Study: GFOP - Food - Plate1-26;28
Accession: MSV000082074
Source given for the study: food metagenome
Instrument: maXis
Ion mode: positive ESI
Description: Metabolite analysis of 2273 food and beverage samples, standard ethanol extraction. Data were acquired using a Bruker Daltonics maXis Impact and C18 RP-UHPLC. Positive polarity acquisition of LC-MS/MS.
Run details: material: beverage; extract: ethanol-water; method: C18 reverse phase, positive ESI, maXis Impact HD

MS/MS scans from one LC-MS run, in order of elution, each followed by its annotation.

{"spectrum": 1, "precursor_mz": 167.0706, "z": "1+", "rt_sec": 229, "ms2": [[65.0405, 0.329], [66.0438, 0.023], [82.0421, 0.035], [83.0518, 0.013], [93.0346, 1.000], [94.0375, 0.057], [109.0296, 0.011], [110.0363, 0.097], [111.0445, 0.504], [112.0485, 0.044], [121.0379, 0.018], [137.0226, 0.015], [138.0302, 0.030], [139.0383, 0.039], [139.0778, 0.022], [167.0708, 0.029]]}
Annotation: Level 2: 3-Ethoxy-4-hydroxybenzaldehyde | C9H10O3 | [M+H]+ | CCOc1cc(C=O)ccc1O.
Peak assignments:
- 167.0708: precursor
- 111.0445: C6H7O2+ (C3H4O lost)
- 93.0346: C6H5O+ (C3H6O2 lost)

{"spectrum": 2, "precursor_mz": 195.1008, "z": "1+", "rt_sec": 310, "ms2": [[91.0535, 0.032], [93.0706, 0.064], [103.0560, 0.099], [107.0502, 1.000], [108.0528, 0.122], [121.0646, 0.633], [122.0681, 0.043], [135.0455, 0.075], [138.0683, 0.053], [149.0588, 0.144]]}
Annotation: Likely formula C11H14O3 ([M+H]+, ion C11H15O3+). Estimated probability 0.98.
Candidates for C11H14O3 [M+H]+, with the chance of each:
- Ethyl 3-(2-hydroxyphenyl)propanoate, CCOC(=O)CCc1ccccc1O 0.46
- ethyl 3-(3-oxocyclohexa-1,5-dien-1-yl)propanoate, CCOC(=O)CCC1=CC(=O)CC=C1 0.08
- Ethyl 3-(4-hydroxyphenyl)propanoate, CCOC(=O)CCc1ccc(O)cc1 0.07
- none of these 0.39
Peak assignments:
- 135.0455: C8H7O2+ (C3H8O lost)
- 121.0646: C8H9O+ (C3H6O2 lost)
- 107.0502: C7H7O+ (C4H8O2 lost)
- 93.0706: C7H9+

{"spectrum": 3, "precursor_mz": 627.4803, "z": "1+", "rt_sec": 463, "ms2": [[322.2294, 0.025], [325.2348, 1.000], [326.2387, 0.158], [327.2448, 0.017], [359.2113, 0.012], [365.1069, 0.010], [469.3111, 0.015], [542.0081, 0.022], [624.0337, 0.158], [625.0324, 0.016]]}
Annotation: Ion formula C34H68NaO8+; adduct and structure open. Estimated probability 0.93.
Peak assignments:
- 325.2348: C17H34NaO4+

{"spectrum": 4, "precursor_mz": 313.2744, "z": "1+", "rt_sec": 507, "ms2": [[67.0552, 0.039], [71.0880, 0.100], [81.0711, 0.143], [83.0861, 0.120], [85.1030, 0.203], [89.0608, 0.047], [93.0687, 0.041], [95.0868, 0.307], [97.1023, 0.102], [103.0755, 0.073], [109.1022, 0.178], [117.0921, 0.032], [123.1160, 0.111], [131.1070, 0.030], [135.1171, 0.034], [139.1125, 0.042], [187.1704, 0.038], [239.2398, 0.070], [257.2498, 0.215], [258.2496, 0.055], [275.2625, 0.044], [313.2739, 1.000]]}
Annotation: Ion formula C19H37O3+; adduct and structure open. Estimated probability 1.00.
Peak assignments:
- 313.2739: precursor
- 257.2498: C16H33O2+ (C3H4O lost)
- 187.1704: C11H23O2+
- 139.1125: C9H15O+
- 135.1171: C10H15+
- 131.1070: C7H15O2+
- 117.0921: C6H13O2+
- 109.1022: C8H13+
- 103.0755: C5H11O2+
- 97.1023: C7H13+
- 95.0868: C7H11+
- 83.0861: C6H11+
- 81.0711: C6H9+
- 67.0552: C5H7+

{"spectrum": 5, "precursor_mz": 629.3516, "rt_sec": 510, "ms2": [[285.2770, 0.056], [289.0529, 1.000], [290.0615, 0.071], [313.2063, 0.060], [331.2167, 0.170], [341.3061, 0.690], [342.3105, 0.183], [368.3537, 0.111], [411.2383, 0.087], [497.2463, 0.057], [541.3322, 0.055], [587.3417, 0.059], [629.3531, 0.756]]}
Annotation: Unassigned.
